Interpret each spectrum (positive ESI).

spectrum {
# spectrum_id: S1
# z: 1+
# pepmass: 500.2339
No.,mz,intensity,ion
1,335.3877,0.044,
2,335.3503,0.037,
3,303.1432,0.234,C14H23O7+
4,285.1333,0.323,
5,267.1225,0.440,C14H19O5+
6,249.1118,0.185,C14H17O4+
7,183.1022,0.115,C10H15O3+
8,141.0909,1.000,C8H13O2+
9,127.0390,0.087,C6H7O3+
10,123.0804,0.312,C8H11O+
11,111.0799,0.046,C7H11O+
12,97.0652,0.073,C6H9O+
13,95.0859,0.059,C7H11+
14,85.0289,0.056,C4H5O2+
}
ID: Ion C20H38NO13+, likely [M+NH4]+ of C20H34O13; structure open. (p = 0.99). Elutes at 202 s.

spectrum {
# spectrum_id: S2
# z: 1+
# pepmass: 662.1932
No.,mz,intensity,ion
1,424.3347,0.039,
2,345.1696,0.030,
3,335.3732,0.080,
4,335.3320,0.055,
5,285.1682,0.048,
6,271.7112,0.046,
7,267.1587,0.042,C15H23O4+
8,193.1228,0.033,
9,167.0338,0.930,C8H7O4+
10,155.0338,1.000,C7H7O4+
11,139.0391,0.088,C7H7O3+
12,137.0233,0.534,C7H5O3+
13,111.0444,0.048,C6H7O2+
14,85.0288,0.027,
}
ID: Ion C27H36NO18+, likely [M+NH4]+ of C27H32O18; structure open. (p = 0.93). Elutes at 221 s.

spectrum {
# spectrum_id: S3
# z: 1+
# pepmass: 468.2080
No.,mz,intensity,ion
1,422.1402,0.470,C17H26O12+•
2,335.3189,0.150,
3,308.1104,0.143,
4,231.0494,0.110,C9H11O7+
5,151.1119,0.136,C10H15O+
6,145.0493,0.144,C6H9O4+
7,133.1012,0.370,C10H13+
8,127.0392,0.243,C6H7O3+
9,105.0186,0.266,C3H5O4+
10,95.0495,0.193,C6H7O+
11,93.0703,1.000,C7H9+
12,91.0545,0.112,C7H7+
13,83.0496,0.125,C5H7O+
14,81.0704,0.171,C6H9+
}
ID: Ion C19H34NO12+, likely [M+NH4]+ of C19H30O12; structure open. (p = 0.95). Elutes at 239 s.

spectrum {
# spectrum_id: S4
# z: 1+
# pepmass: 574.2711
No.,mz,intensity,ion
1,295.1010,0.060,
2,259.0801,0.094,
3,241.0702,0.058,C11H13O6+
4,223.0591,0.033,
5,169.0494,0.046,C8H9O4+
6,163.0600,0.042,C6H11O5+
7,145.0498,0.177,C6H9O4+
8,133.0495,1.000,C5H9O4+
9,127.0391,0.084,C6H7O3+
10,115.0392,0.803,C5H7O3+
11,97.0287,0.315,C5H5O2+
12,87.0446,0.205,C4H7O2+
13,85.0289,0.121,C4H5O2+
14,69.0342,0.086,C4H5O+
}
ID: Ion C23H44NO15+, likely [M+NH4]+ of C23H40O15; structure open. (p = 0.97). Elutes at 241 s.

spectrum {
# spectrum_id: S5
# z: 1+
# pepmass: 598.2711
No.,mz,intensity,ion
1,335.3005,0.088,
2,249.0596,0.088,C9H13O8+
3,231.0500,0.130,C9H11O7+
4,153.1267,0.191,C10H17O+
5,145.0496,0.261,C6H9O4+
6,135.1169,1.000,C10H15+
7,127.0390,0.323,C6H7O3+
8,109.0287,0.109,C6H5O2+
9,107.0858,0.499,C8H11+
10,105.0185,0.361,C3H5O4+
11,97.0287,0.121,C5H5O2+
12,93.0703,0.455,C7H9+
13,87.0081,0.068,C3H3O3+
14,85.0288,0.291,C4H5O2+
}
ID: Ion C25H44NO15+, likely [M+NH4]+ of C25H40O15; structure open. (p = 0.99). Elutes at 242 s.

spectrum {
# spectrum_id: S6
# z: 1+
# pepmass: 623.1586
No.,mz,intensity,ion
1,623.1569,1.000,precursor
2,469.1312,0.418,C19H26NaO12+
3,347.0942,0.654,C12H20NaO10+
4,339.0687,0.208,C13H16NaO9+
5,335.3777,0.076,
6,335.3243,0.168,
7,335.2861,0.139,
8,185.0420,0.122,C6H10NaO5+
9,145.0256,0.074,C7H6NaO2+
10,92.1118,0.051,
}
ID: Composition C26H32NaO16+; not identified further. (p = 0.93). Elutes at 243 s.

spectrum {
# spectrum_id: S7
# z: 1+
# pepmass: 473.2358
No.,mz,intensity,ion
1,473.2369,1.000,precursor
2,455.2259,0.114,C21H36NaO9+ (H2O lost)
3,397.1844,0.064,
4,339.1427,0.050,C15H24NaO7+
5,335.2609,0.042,
6,335.2245,0.085,
7,313.1269,0.094,C13H22NaO7+
8,293.1738,0.073,C15H26NaO4+
9,277.1785,0.109,C15H26NaO3+
10,275.1609,0.161,C15H24NaO3+
11,203.0531,0.075,C6H12NaO6+
12,201.0368,0.348,C6H10NaO6+
13,195.0990,0.959,C9H16NaO3+
14,113.0219,0.031,
}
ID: Ion C21H38NaO10+, likely [M+Na]+ of C21H38O10; structure open. (p = 0.98). Elutes at 251 s.

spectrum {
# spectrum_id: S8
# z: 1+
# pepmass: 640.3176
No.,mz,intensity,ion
1,288.0585,0.092,
2,287.0541,0.084,C15H11O6+
3,231.0496,0.076,C9H11O7+
4,213.1848,0.236,C13H25O2+
5,195.1744,0.227,C13H23O+
6,177.1637,1.000,C13H21+
7,145.0495,0.077,C6H9O4+
8,127.0390,0.144,C6H7O3+
9,121.1012,0.106,C9H13+
10,107.0860,0.049,C8H11+
11,105.0185,0.142,C3H5O4+
12,99.0808,0.048,C6H11O+
13,95.0860,0.064,C7H11+
14,85.0289,0.094,C4H5O2+
}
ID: Ion C28H50NO15+, likely [M+NH4]+ of C28H46O15; structure open. (p = 0.98). Elutes at 257 s.

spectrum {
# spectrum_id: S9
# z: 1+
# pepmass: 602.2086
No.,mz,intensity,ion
1,335.3365,0.025,
2,335.3118,0.031,
3,335.2762,0.059,
4,325.1126,0.035,
5,163.0599,0.303,C6H11O5+
6,145.0497,0.250,C6H9O4+
7,139.0392,0.047,C7H7O3+
8,127.0390,0.127,C6H7O3+
9,123.0442,0.811,C7H7O2+
10,107.0494,1.000,C7H7O+
11,97.0289,0.044,C5H5O2+
12,91.0549,0.133,C7H7+
13,91.0394,0.076,C3H7O3+
14,85.0291,0.130,C4H5O2+
}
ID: Ion C26H36NO15+, likely [M+NH4]+ of C26H32O15; structure open. (p = 0.97). Elutes at 262 s.

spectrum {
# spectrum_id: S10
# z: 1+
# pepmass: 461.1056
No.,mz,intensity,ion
1,461.1049,1.000,precursor
2,339.0670,0.042,
3,330.0853,0.125,
4,319.1058,0.023,
5,307.0786,0.184,C13H16NaO7+
6,301.0960,0.021,
7,282.1217,0.039,
8,281.1376,0.042,
9,253.0727,0.015,
10,185.0420,0.427,C6H10NaO5+
11,177.0153,0.015,
12,145.0260,0.260,C7H6NaO2+
13,123.0441,0.201,C7H7O2+
14,83.0861,0.040,C6H11+
}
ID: Ion C20H22NaO11+, likely [M+Na]+ of C20H22O11; structure open. (p = 0.97). Elutes at 264 s.
Chance of each structure for C20H22O11 [M+Na]+: Oreganol, O=C(OCc1ccc(OC2OC(CO)C(O)C(O)C2O)c(O)c1)c1ccc(O)c(O)c1, p=18%; none of these, p=82%

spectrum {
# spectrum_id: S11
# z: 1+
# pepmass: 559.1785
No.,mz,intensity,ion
1,559.1765,1.000,precursor
2,529.1683,0.038,C25H30NaO11+ (CH2O lost)
3,364.1123,0.047,C16H21NaO8+•
4,349.1042,0.024,C19H18NaO5+
5,313.0682,0.019,C15H14NaO6+
6,287.0369,0.034,C9H12NaO9+
7,239.0211,0.020,
8,203.0523,0.208,C6H12NaO6+
9,202.0597,0.027,C10H11NaO3+•
10,201.0360,0.033,
11,185.0571,0.040,C10H10NaO2+
12,185.0422,0.038,C6H10NaO5+
13,147.0441,0.130,C9H7O2+
14,123.0442,0.209,C7H7O2+
}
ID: Ion C26H32NaO12+, likely [M+Na]+ of C26H32O12; structure open. (p = 0.96). Elutes at 264 s.
Chance of each structure for C26H32O12 [M+Na]+: 1-Hydroxypinoresinol 1-O-glucoside, COc1cc(C2OCC3(OC4OC(CO)C(O)C(O)C4O)C(c4ccc(O)c(OC)c4)OCC23)ccc1O, p=17%; COc1cc(C(=O)C(CO)Oc2ccc(C=CCOC3OC(CO)C(O)C(O)C3O)cc2OC)ccc1O (in silico), p=12%; COc1cc(C=CCO)ccc1OC(CO)C(OC1OC(CO)C(O)C(O)C1O)c1ccc2c(c1)OCO2 (in silico), p=5%; none of these, p=66%

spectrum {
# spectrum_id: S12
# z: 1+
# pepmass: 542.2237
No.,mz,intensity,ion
1,542.2266,0.034,precursor
2,345.1332,0.134,C19H21O6+
3,333.1327,0.065,C18H21O6+
4,327.1229,0.105,
5,315.1220,0.091,C18H19O5+
6,313.1082,0.057,
7,209.0811,0.173,C11H13O4+
8,193.0858,1.000,C11H13O3+
9,192.0782,0.065,
10,191.0703,0.252,C11H11O3+
11,179.0702,0.249,C10H11O3+
12,167.0702,0.061,C9H11O3+
13,161.0596,0.361,C10H9O2+
14,85.0289,0.059,C4H5O2+
}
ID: Ion C25H36NO12+, likely [M+NH4]+ of C25H32O12; structure open. (p = 0.98). Elutes at 265 s.

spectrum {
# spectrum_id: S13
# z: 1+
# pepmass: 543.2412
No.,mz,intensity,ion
1,543.2405,1.000,precursor
2,525.2312,0.242,C24H38NaO11+ (H2O lost)
3,499.2496,0.221,C23H40NaO10+ (CO2 lost)
4,481.2398,0.148,C23H38NaO9+ (CH2O3 lost)
5,457.2412,0.117,C21H38NaO9+ (C3H2O3 lost)
6,295.1884,0.058,C15H28NaO4+
7,289.0525,0.409,C9H14NaO9+
8,287.0369,0.110,C9H12NaO9+
9,279.1925,0.092,C15H28NaO3+
10,277.1778,0.107,C15H26NaO3+
11,245.0612,0.049,C17H9O2+
12,187.2085,0.033,
13,123.1183,0.030,
14,101.0253,0.033,
}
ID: Ion C24H40NaO12+, likely [M+Na]+ of C24H40O12; structure open. (p = 0.92). Elutes at 266 s.

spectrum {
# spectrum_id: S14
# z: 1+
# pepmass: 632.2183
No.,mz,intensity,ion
1,406.3194,0.011,
2,325.1130,0.020,
3,169.0495,0.215,C8H9O4+
4,163.0598,0.089,C6H11O5+
5,151.0391,0.014,
6,145.0494,0.252,C6H9O4+
7,127.0389,0.082,C6H7O3+
8,123.0441,1.000,C7H7O2+
9,109.0286,0.012,
10,107.0492,0.015,
11,97.0288,0.038,
12,91.0394,0.013,
13,85.0289,0.176,C4H5O2+
}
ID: Ion C27H38NO16+, likely [M+NH4]+ of C27H34O16; structure open. (p = 0.99). Elutes at 269 s.

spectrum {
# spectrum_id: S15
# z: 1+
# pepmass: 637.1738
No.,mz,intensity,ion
1,637.1729,1.000,precursor
2,515.1368,0.052,C20H28NaO14+
3,469.1310,0.576,C19H26NaO12+
4,347.0945,0.939,C12H20NaO10+
5,276.8178,0.032,
6,256.0229,0.034,
7,236.2669,0.033,
8,204.8733,0.033,
9,152.1406,0.028,
}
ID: Ion C27H34NaO16+, likely [M+Na]+ of C27H34O16; structure open. (p = 0.98). Elutes at 269 s.
Chance of each structure for C27H34O16 [M+Na]+: COc1cc(C(=O)OCc2ccc(OC3OC(COC4OC(CO)C(O)C(O)C4O)C(O)C(O)C3O)c(O)c2)ccc1O (in silico), p=19%; none of these, p=81%

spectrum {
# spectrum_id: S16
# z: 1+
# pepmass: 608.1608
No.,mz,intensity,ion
1,358.6968,0.026,
2,275.0547,1.000,C14H11O6+
3,257.0439,0.276,C14H9O5+
4,231.0649,0.714,C13H11O4+
5,213.0538,0.153,C13H9O3+
6,185.0590,0.039,
7,157.0559,0.021,
8,55.0292,0.016,
}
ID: Level 4: C27H30NO15+. Elutes at 272 s.

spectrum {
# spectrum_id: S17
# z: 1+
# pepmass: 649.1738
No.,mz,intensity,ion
1,649.1716,0.493,precursor
2,605.1946,0.015,
3,553.9280,0.016,
4,543.1291,0.040,
5,445.7153,0.017,
6,381.0786,1.000,C15H18NaO10+
7,335.3068,0.028,
8,335.2730,0.023,
9,320.7423,0.016,
10,315.6906,0.014,
11,185.0429,0.025,
12,129.0316,0.022,
13,107.0495,0.158,C7H7O+
14,82.9124,0.016,
}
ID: Composition C28H34NaO16+; not identified further. (p = 0.92). Elutes at 272 s.

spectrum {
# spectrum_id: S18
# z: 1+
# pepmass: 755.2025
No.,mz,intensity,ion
1,674.1506,0.036,
2,630.6715,0.028,
3,449.1075,0.284,C21H21O11+
4,419.0974,0.583,C20H19O10+
5,287.0546,1.000,C15H11O6+
6,187.0604,0.032,
}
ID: Tentative composition C33H39O20+. (p = 0.73). Elutes at 278 s.
Chance of each structure for C33H38O20 [M+H]+: CC(O)(CC(=O)O)CC(=O)OCC1OC(Oc2c(-c3ccc(O)cc3)oc3cc(OC4OC(CO)C(O)C(O)C4O)cc(O)c3c2=O)C(O)C(O)C1O, p=11%; none of these, p=89%

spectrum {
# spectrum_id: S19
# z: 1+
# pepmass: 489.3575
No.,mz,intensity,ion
1,453.3364,0.215,C30H45O3+ (2 H2O lost)
2,425.3405,0.248,C29H45O2+ (CH2O2 + H2O lost)
3,407.3306,0.345,C29H43O+ (CH6O4 lost)
4,247.1692,0.111,
5,219.1741,0.118,C15H23O+
6,207.1741,0.206,C14H23O+
7,205.1586,1.000,C14H21O+
8,203.1794,0.119,
9,201.1635,0.304,C15H21+
10,189.1636,0.370,C14H21+
11,187.1480,0.154,C14H19+
12,177.1636,0.113,C13H21+
13,175.1484,0.075,C13H19+
14,107.0858,0.080,C8H11+
}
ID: Tentative: euscaphic acid (C30H48O5, [M+H]+), C12(C)CCC3C(C)(C)C(O)C(O)CC3(C)C1CC=C1C3C(C(=O)O)(CCC(C)C3(C)O)CCC12C, or a close isomer. The spectrum does not separate it from arjunic acid (CC1(C)CCC2(C(=O)O)CCC3(C)C(=CCC4C5(C)CC(O)C(O)C(C)(C)C5CCC43C)C2C1O). Elutes at 280 s.

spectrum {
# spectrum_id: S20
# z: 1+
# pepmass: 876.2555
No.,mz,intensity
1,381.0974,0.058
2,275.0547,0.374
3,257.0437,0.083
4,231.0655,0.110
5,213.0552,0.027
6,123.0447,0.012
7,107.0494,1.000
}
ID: Unassigned. Elutes at 282 s.

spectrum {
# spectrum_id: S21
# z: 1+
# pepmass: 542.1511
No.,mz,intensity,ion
1,333.1595,0.025,
2,231.0655,0.033,
3,231.0494,0.034,
4,181.0856,0.026,
5,177.0911,0.042,C11H13O2+
6,163.0751,0.032,
7,159.0284,0.026,
8,145.0493,0.088,C6H9O4+
9,137.0597,0.104,C8H9O2+
10,127.0390,0.104,C6H7O3+
11,123.0441,1.000,C7H7O2+
12,105.0183,0.049,C3H5O4+
13,97.0288,0.045,C5H5O2+
14,85.0289,0.049,C4H5O2+
}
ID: Ion C23H28NO14+, likely [M+NH4]+ of C23H24O14; structure open. (p = 0.99). Elutes at 283 s.

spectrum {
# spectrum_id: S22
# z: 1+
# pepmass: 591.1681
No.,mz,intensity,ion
1,591.1681,1.000,precursor
2,547.1778,0.012,
3,527.8248,0.011,
4,485.1289,0.015,
5,469.1324,0.020,
6,429.1157,0.162,C20H22NaO9+
7,347.0941,0.020,
8,335.2800,0.016,
9,317.0848,0.059,C11H18NaO9+
10,307.0786,0.754,C13H16NaO7+
11,185.0422,0.113,C6H10NaO5+
12,145.0258,0.071,C7H6NaO2+
13,123.0442,0.131,C7H7O2+
14,107.0495,0.021,
}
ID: Composition C26H32NaO14+; not identified further. (p = 1.00). Elutes at 287 s.

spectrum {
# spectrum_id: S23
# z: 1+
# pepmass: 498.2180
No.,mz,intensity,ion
1,345.0814,0.211,
2,327.0700,0.174,
3,295.1175,0.264,
4,231.0497,0.435,C9H11O7+
5,150.0761,0.364,C5H12NO4+
6,145.0495,0.536,C6H9O4+
7,133.0496,0.334,C5H9O4+
8,127.0391,0.951,C6H7O3+
9,115.0392,0.483,C5H7O3+
10,109.0287,0.212,C6H5O2+
11,105.0186,1.000,C3H5O4+
12,97.0288,0.557,C5H5O2+
13,85.0289,0.639,C4H5O2+
14,69.0341,0.255,C4H5O+
}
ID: Composition C20H36NO13+; not identified further. (p = 1.00). Elutes at 288 s.

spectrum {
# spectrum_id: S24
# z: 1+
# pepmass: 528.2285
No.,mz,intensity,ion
1,313.1284,0.234,
2,295.1178,0.550,
3,269.1380,0.192,C14H21O5+
4,249.0600,0.205,C9H13O8+
5,231.0500,0.472,C9H11O7+
6,209.1170,0.285,C12H17O3+
7,145.0496,0.496,C6H9O4+
8,127.0391,0.870,C6H7O3+
9,109.0287,0.134,C6H5O2+
10,108.0527,0.301,
11,107.0495,0.874,C7H7O+
12,105.0186,1.000,C3H5O4+
13,97.0290,0.130,C5H5O2+
14,85.0289,0.438,C4H5O2+
}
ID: Ion C21H38NO14+, likely [M+NH4]+ of C21H34O14; structure open. (p = 0.94). Elutes at 291 s.

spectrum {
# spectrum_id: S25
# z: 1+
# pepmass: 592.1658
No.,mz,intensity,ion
1,275.0547,1.000,C14H11O6+
2,257.0442,0.327,C14H9O5+
3,231.0650,0.735,C13H11O4+
4,213.0545,0.193,C13H9O3+
5,185.0596,0.039,
}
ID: Formula only (level 4): C27H26O14, [M+NH4]+. Elutes at 291 s.

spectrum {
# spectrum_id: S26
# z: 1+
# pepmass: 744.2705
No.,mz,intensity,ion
1,275.1123,0.261,C12H19O7+
2,257.1018,0.140,C12H17O6+
3,239.0911,0.272,C12H15O5+
4,221.0806,0.147,C12H13O4+
5,173.0811,0.023,
6,145.0500,0.026,
7,141.0547,0.025,
8,131.0703,0.233,C6H11O3+
9,127.0390,0.042,C6H7O3+
10,123.0442,1.000,C7H7O2+
11,113.0599,0.991,C6H9O2+
12,109.0286,0.107,C6H5O2+
13,71.0497,0.077,C4H7O+
14,67.0549,0.025,
}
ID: Ion C33H46NO18+, likely [M+NH4]+ of C33H42O18; structure open. (p = 0.95). Elutes at 295 s.

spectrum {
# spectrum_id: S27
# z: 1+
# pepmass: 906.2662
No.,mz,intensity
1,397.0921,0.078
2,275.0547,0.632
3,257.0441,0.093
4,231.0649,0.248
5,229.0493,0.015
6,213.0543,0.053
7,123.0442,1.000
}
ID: No annotation. Elutes at 295 s.

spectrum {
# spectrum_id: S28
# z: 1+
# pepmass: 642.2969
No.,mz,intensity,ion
1,341.1960,0.671,C18H29O6+
2,323.1851,1.000,C18H27O5+
3,305.1746,0.422,C18H25O4+
4,287.1634,0.165,C18H23O3+
5,231.0494,0.123,C9H11O7+
6,197.1536,0.185,C12H21O2+
7,179.1431,0.473,C12H19O+
8,161.1323,0.281,C12H17+
9,151.0755,0.109,C9H11O2+
10,145.0494,0.167,C6H9O4+
11,127.0391,0.515,C6H7O3+
12,109.0287,0.181,C6H5O2+
13,105.0187,0.120,C3H5O4+
14,85.0288,0.209,C4H5O2+
}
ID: Ion C27H48NO16+, likely [M+NH4]+ of C27H44O16; structure open. (p = 0.97). Elutes at 300 s.

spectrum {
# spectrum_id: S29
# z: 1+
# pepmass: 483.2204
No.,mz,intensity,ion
1,483.2203,1.000,precursor
2,439.2307,0.161,C21H36NaO8+ (CO2 lost)
3,421.2197,0.015,C21H34NaO7+ (CH2O3 lost)
4,397.2204,0.031,C19H34NaO7+ (C3H2O3 lost)
5,324.7190,0.011,
6,289.0526,0.189,C9H14NaO9+
7,271.0424,0.025,C9H12NaO8+
8,235.1659,0.045,C13H24NaO2+
9,217.1587,0.016,C15H21O+
10,125.9713,0.010,
}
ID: Ion C22H36NaO10+, likely [M+Na]+ of C22H36O10; structure open. (p = 0.97). Elutes at 300 s.
Chance of each structure for C22H36O10 [M+Na]+: CC1=C(CCC(C)O)C(C)(C)CC(OC2OC(COC(=O)CC(=O)O)C(O)C(O)C2O)C1 (in silico), p=8%; CC(C=CC1C(C)CC(O)CC1(C)C)OC1OC(COC(=O)CC(=O)O)C(O)C(O)C1O (in silico), p=5%; none of these, p=87%

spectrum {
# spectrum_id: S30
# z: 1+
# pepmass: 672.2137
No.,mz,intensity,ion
1,371.0960,0.015,
2,249.0596,0.019,
3,231.0688,0.015,
4,231.0477,0.072,
5,203.0704,0.016,
6,177.0549,0.018,
7,159.0286,0.027,
8,145.0495,0.113,C6H9O4+
9,127.0390,0.182,C6H7O3+
10,123.0442,1.000,C7H7O2+
11,109.0286,0.032,
12,105.0185,0.112,C3H5O4+
13,97.0287,0.060,C5H5O2+
14,85.0289,0.099,C4H5O2+
}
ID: Ion C29H38NO17+, likely [M+NH4]+ of C29H34O17; structure open. (p = 0.99). Elutes at 300 s.

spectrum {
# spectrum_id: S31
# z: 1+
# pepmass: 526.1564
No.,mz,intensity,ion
1,231.0665,0.021,
2,231.0498,0.039,
3,213.0548,0.017,
4,203.0707,0.026,
5,177.0545,0.012,
6,159.0289,0.046,C6H7O5+
7,145.0495,0.125,C6H9O4+
8,127.0391,0.154,C6H7O3+
9,123.0442,1.000,C7H7O2+
10,109.0287,0.031,
11,105.0185,0.064,C3H5O4+
12,99.0444,0.015,
13,97.0288,0.063,C5H5O2+
14,85.0289,0.078,C4H5O2+
}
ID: Level 4: C23H24O13 | [M+NH4]+. Elutes at 307 s.

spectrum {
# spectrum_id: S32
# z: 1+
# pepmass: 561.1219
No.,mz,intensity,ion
1,561.1212,0.788,precursor
2,475.1225,0.078,C21H24NaO11+ (C3H2O3 lost)
3,393.0777,0.129,C16H18NaO10+
4,381.1880,0.047,
5,349.0897,0.580,C15H18NaO8+
6,271.0424,1.000,C9H12NaO8+
7,227.0524,0.662,C8H12NaO6+
8,208.0334,0.026,
9,191.0315,0.030,
10,185.0416,0.088,C6H10NaO5+
11,167.0318,0.037,
12,145.0260,0.685,C7H6NaO2+
13,127.0392,0.035,
14,123.0441,0.107,C7H7O2+
}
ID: Ion C24H26NaO14+, likely [M+Na]+ of C24H26O14; structure open. (p = 0.99). Elutes at 309 s.
Chance of each structure for C24H26O14 [M+Na]+: COc1cc(C(=O)OCc2ccc(OC3OC(COC(=O)CC(=O)O)C(O)C(O)C3O)c(O)c2)ccc1O (in silico), p=10%; none of these, p=90%

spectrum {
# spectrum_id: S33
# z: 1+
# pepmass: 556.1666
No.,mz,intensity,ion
1,231.0662,0.022,
2,231.0496,0.040,
3,213.0561,0.017,
4,203.0703,0.031,
5,177.0547,0.016,
6,159.0288,0.035,
7,145.0495,0.128,C6H9O4+
8,127.0391,0.160,C6H7O3+
9,123.0442,1.000,C7H7O2+
10,109.0287,0.029,
11,105.0186,0.076,C3H5O4+
12,99.0443,0.014,
13,97.0288,0.062,C5H5O2+
14,85.0289,0.083,C4H5O2+
}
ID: Ion C24H30NO14+, likely [M+NH4]+ of C24H26O14; structure open. (p = 0.99). Elutes at 309 s.

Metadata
Organism: Origanum
MS platform: Orbitrap Fusion
Setting: botanical garden, adult live plants
Material: flower
Title: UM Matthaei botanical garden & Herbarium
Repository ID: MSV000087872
